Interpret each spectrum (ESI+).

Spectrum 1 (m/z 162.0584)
58.9953: 100.0 [C2H3S+]; 58.0656: 79.2 [C3H8N+]; 44.9801: 28.0 [CHS+]; 73.0111: 27.2 [C3H5S+ (C3H7NO2 lost)]; 99.0263: 24.2 [C5H7S+ (CH5NO2 lost)]; 86.9893: 20.0 [C3H3OS+ (C3H9NO lost)]; 147.9822: 18.4; 92.0495: 15.7 [C6H6N+ (H6O2S lost)]; 65.0391: 13.0 [C5H5+ (CH7NO2S lost)]; 120.0449: 11.7; 41.0388: 11.5 [C3H5+]; 43.0424: 10.4; 83.0729: 8.9; 68.0497: 8.4 [C4H6N+ (C2H6O2S lost)]; 76.0217: 6.6 [C2H6NS+ (C4H6O2 lost)]; 144.0453: 6.3; 55.0177: 5.7 [C3H3O+]; 42.0335: 5.5 [C2H4N+]; 57.9870: 5.5; 56.0510: 4.7; 116.0524: 4.1 [C5H10NS+ (CH2O2 lost)]; 100.9327: 4.1; 75.0266: 3.9; 70.0639: 3.6; 121.0461: 3.6; 104.9980: 3.5; 85.0103: 3.4; 145.0309: 3.0
What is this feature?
C6H12NO2S+; most likely C6H11NO2S as [M+H]+. No structure assigned.
Ranked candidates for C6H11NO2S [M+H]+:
- 2-ethyl-1,3-thiazolidine-4-carboxylic acid, CCC1NC(C(=O)O)CS1 0.30
- CC1(C)NC(C(=O)O)CS1 0.12
- 6-methylthiomorpholine-3-carboxylic acid, CC1CNC(C(=O)O)CS1 0.11
- none of these 0.47

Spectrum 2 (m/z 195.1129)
70.0653: 100.0 [C4H8N+]; 98.0600: 51.5 [C5H8NO+ (C5H7NO lost)]; 195.1125: 32.3 [precursor]
Which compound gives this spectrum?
Composition C10H15N2O2+; not identified further.

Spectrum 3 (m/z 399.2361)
399.2354: 100.0 [precursor]; 158.0922: 23.4 [C6H12N3O2+]; 175.1189: 14.3 [C6H15N4O2+]; 197.1284: 10.4 [C10H17N2O2+]; 116.0705: 8.0 [C5H10NO2+]; 382.2081: 3.4 [C17H28N5O5+ (NH3 lost)]; 70.0652: 3.3 [C4H8N+]; 115.0864: 3.1 [C5H11N2O+]; 112.0863: 2.5 [C5H10N3+]; 311.2073: 2.1 [C15H27N4O3+ (C2H4N2O2 lost)]; 357.2133: 1.9 [C16H29N4O5+ (CH2N2 lost)]; 86.0963: 1.8 [C5H12N+]; 225.1228: 1.6 [C11H17N2O3+]; 129.0659: 1.6 [C5H9N2O2+]; 339.2026: 1.5 [C16H27N4O4+ (CH4N2O lost)]; 113.0708: 1.2 [C5H9N2O+]; 271.1764: 1.2 [C12H23N4O3+]; 60.0557: 1.1; 159.0939: 0.8; 133.0962: 0.8; 340.1915: 0.7; 381.2236: 0.6; 269.1237: 0.6; 114.1022: 0.6; 84.0441: 0.5
Best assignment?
C17H31N6O5+; most likely C17H30N6O5 as [M+H]+. No structure assigned. Class: Polypeptides.
Ranked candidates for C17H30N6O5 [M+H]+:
- CC(C)CC(NC(=O)C1CCC(=O)N1)C(=O)NC(CCCN=C(N)N)C(=O)O 0.45
- Pyroglutamylisoleucylarginine, CCC(C)C(NC(=O)C1CCC(=O)N1)C(=O)NC(CCCN=C(N)N)C(=O)O 0.12
- none of these 0.43

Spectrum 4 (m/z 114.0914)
114.0909: 100.0 [precursor]; 44.0134: 92.1 [CH2NO+ (C5H10 lost)]; 72.9371: 87.5; 69.0702: 78.8 [C5H9+ (CH3NO lost)]; 43.0546: 56.5 [C3H7+ (C3H5NO lost)]; 55.0546: 50.9 [C4H7+ (C2H5NO lost)]; 79.0544: 49.5 [C6H7+ (H2O + NH3 lost)]; 41.0389: 34.8 [C3H5+ (C3H7NO lost)]; 96.0810: 28.9 [C6H10N+ (H2O lost)]; 86.0602: 27.4 [C4H8NO+ (C2H4 lost)]; 55.0184: 17.3 [C3H3O+ (C3H9N lost)]; 68.0493: 14.6 [C4H6N+ (C2H6O lost)]; 44.0497: 11.0 [C2H6N+ (C4H6O lost)]; 70.0656: 9.4 [C4H8N+ (C2H4O lost)]; 97.0647: 6.9 [C6H9O+ (NH3 lost)]; 67.0546: 6.2 [C5H7+ (CH5NO lost)]; 55.9346: 6.2; 77.0383: 5.5; 71.9293: 4.9; 86.0965: 4.5 [C5H12N+ (CO lost)]; 43.0188: 3.3; 72.0813: 3.3; 69.0335: 3.3; 58.0287: 3.0; 46.0298: 3.0; 71.0866: 2.7; 71.0505: 2.5; 54.0334: 2.4
Best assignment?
C6H11NO, seen as [M+H]+; assigned to Caprolactam, OC1=NCCCCC1. Class: Lactams.
Ranked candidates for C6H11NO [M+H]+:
- Caprolactam, OC1=NCCCCC1 0.94
- none of these 0.06

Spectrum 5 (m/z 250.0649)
156.0118: 100.0 [C6H6NO2S+ (piece *S(=O)(=O)c1ccc(N)cc1)]; 108.0442: 88.4 [C6H6NO+]; 92.0493: 73.5 [C6H6N+ (piece *c1ccc(N)cc1)]; 184.0862: 46.3 [C11H10N3+ (H2O2S lost)]; 95.0596: 38.0 [C5H7N2+ (piece *Nc1ccccn1)]; 162.0495: 31.9; 137.0601: 16.4; 206.0393: 14.4; 157.0077: 10.2; 93.0439: 10.1 [C5H5N2+ (piece *Nc1ccccn1)]; 93.0544: 7.7; 250.0661: 5.8 [precursor]; 119.0440: 5.7; 94.0518: 5.5; 105.0344: 5.1; 163.0526: 3.8; 155.0691: 2.8; 188.9620: 2.6; 149.9968: 2.4; 185.0873: 2.4; 147.0635: 2.3; 232.1439: 2.2; 109.0643: 2.2; 81.0692: 2.1; 98.9821: 2.1
Annotation?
C11H11N3O2S, seen as [M+H]+. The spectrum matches Sulfapyridine, Nc1ccc(S(=O)(=O)Nc2ccccn2)cc1 (MSI level 2). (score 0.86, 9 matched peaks).

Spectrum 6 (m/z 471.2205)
197.1280: 100.0 [C10H17N2O2+]; 247.1023: 99.2; 87.0554: 92.9 [C3H7N2O+]; 133.0603: 83.3 [C4H9N2O3+]; 230.0773: 82.6 [C8H12N3O5+]; 339.1665: 76.8 [C15H23N4O5+]; 225.1230: 64.6 [C11H17N2O3+]; 409.1703: 34.0 [C18H25N4O7+ (CH6N2O lost)]; 212.0671: 29.8 [C8H10N3O4+]; 213.0496: 28.3 [C8H9N2O5+]; 70.0297: 27.3; 229.0918: 26.4 [C7H17O8+]; 86.0957: 25.7 [C5H12N+]; 185.0550: 19.5 [C7H9N2O4+]; 437.1653: 18.7; 408.1883: 17.5 [C18H26N5O6+ (CH5NO2 lost)]; 294.1439: 17.2 [C14H20N3O4+]; 188.0678: 16.7; 454.1943: 16.3; 202.0811: 16.0 [C7H12N3O4+]; 340.1603: 15.0 [C14H22N5O5+]; 184.0710: 13.9 [C7H10N3O3+]; 44.0497: 13.0 [C2H6N+]; 88.0389: 11.5 [C3H6NO2+]; 436.1842: 10.7; 391.1557: 9.5 [C13H23N6O8+ (C6H8 lost)]; 453.2102: 7.6; 198.1315: 7.5
Best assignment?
Composition C19H31N6O8+; not identified further.

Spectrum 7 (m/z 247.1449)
146.0602: 100.0 [C9H8NO+]; 188.0708: 73.5 [C11H10NO2+ (C3H9N lost)]; 60.0812: 55.1 [C3H10N+ protonated trimethylamine]; 144.0808: 19.0 [C10H10N+]; 118.0651: 16.2 [C8H8N+ (piece *c1c[nH]c2ccccc12)]; 170.0598: 6.6 [C11H8NO+ (C3H11NO lost)]; 143.0730: 2.8; 142.0648: 2.0
Identity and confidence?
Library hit: Hypaphorine; C14H18N2O2; [M+H]+; C[N+](C)(C)C(Cc1c[nH]c2ccccc12)C(=O)[O-]. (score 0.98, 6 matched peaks).

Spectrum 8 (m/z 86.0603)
86.0604: 100.0 [precursor]; 44.0136: 86.6 [CH2NO+ (C3H6 lost)]; 69.0337: 24.2 [C4H5O+ (NH3 lost)]; 41.0392: 18.7 [C3H5+ (CH3NO lost)]; 43.0549: 14.8 [C3H7+ (HNCO lost)]; 44.0501: 10.3 [C2H6N+ (C2H2O lost)]; 68.0498: 3.9 [C4H6N+ (H2O lost)]; 43.0174: 2.5; 57.0576: 2.5; 56.0503: 2.2; 42.0346: 1.8
Annotation?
C4H8NO+; most likely C4H7NO as [M+H]+. No structure assigned.

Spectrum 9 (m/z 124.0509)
42.0343: 100.0 [C2H4N+ (C3H2N2O lost)]; 69.0451: 72.8 [C3H5N2+ (C2HNO lost)]; 67.0294: 68.0 [C3H3N2+ (C2H3NO lost)]; 55.0295: 61.4 [C2H3N2+ (C3H3NO lost)]; 124.0506: 28.2 [precursor]; 96.0553: 9.8 [C4H6N3+ (CO lost)]; 54.0339: 6.0 [C3H4N+ (C2H2N2O lost)]; 70.0292: 4.3 [C3H4NO+ (C2H2N2 lost)]; 56.0133: 3.9; 53.0136: 2.4; 45.0342: 2.3
Best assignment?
C5H6N3O+; most likely C5H5N3O as [M+H]+. No structure assigned.

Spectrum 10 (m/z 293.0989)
132.0653: 100.0 [C5H10NO3+]; 160.0599: 65.6 [C6H10NO4+ (piece *CCN(CC(=O)O)CC(=O)O)]; 147.0286: 35.9; 114.0552: 10.7 [C5H8NO2+]; 86.0596: 8.6 [C4H8NO+]; 188.0540: 6.0; 88.0387: 5.1 [C3H6NO2+]; 210.9904: 4.9; 74.0590: 4.8 [C3H8NO+]; 164.9995: 3.3; 104.0706: 2.6 [C4H10NO2+]; 102.0548: 2.6 [C4H8NO2+]
Best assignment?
Putatively EDTA (C10H16N2O8, [M+H]+): N(CCN(CC(=O)O)CC(=O)O)(CC(=O)O)CC(=O)O. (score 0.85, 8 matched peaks).

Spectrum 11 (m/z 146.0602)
128.0494: 100.0 [C9H6N+ (H2O lost)]; 91.0543: 29.5 [C7H7+ (C2HNO lost)]; 118.0651: 17.8 [C8H8N+ (CO lost)]; 146.0599: 14.3 [precursor]; 117.0567: 6.9; 101.0381: 6.6 [C8H5+ (CH3NO lost)]; 103.0544: 5.4 [C8H7+ (HNCO lost)]; 77.0390: 5.1 [C6H5+ (C3H3NO lost)]
Best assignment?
Composition C9H8NO+; not identified further.

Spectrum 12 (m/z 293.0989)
132.0654: 100.0 [C5H10NO3+]; 160.0602: 88.1 [C6H10NO4+ (piece *CCN(CC(=O)O)CC(=O)O)]; 147.0289: 38.8 [C5H7O5+]; 88.0393: 18.7 [C3H6NO2+]; 86.0604: 13.9 [C4H8NO+]; 74.0602: 11.2 [C3H8NO+]; 102.0547: 10.8 [C4H8NO2+]; 114.0544: 9.6 [C5H8NO2+]; 210.9906: 7.2; 188.0564: 6.1; 133.0663: 5.1; 60.0452: 3.2; 132.0046: 2.3; 252.0095: 2.3; 101.0470: 2.3; 165.0225: 2.2; 211.9931: 2.1
Which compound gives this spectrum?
C10H16N2O8, seen as [M+H]+; assigned to EDTA, O=C(O)CN(CCN(CC(=O)O)CC(=O)O)CC(=O)O.
Ranked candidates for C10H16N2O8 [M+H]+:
- EDTA, O=C(O)CN(CCN(CC(=O)O)CC(=O)O)CC(=O)O 0.91
- none of these 0.09

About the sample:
Organism or sample type: Homo sapiens
MS platform: 6545 Q-TOF LC/MS
Run details: dose: 15 uL injection
Study: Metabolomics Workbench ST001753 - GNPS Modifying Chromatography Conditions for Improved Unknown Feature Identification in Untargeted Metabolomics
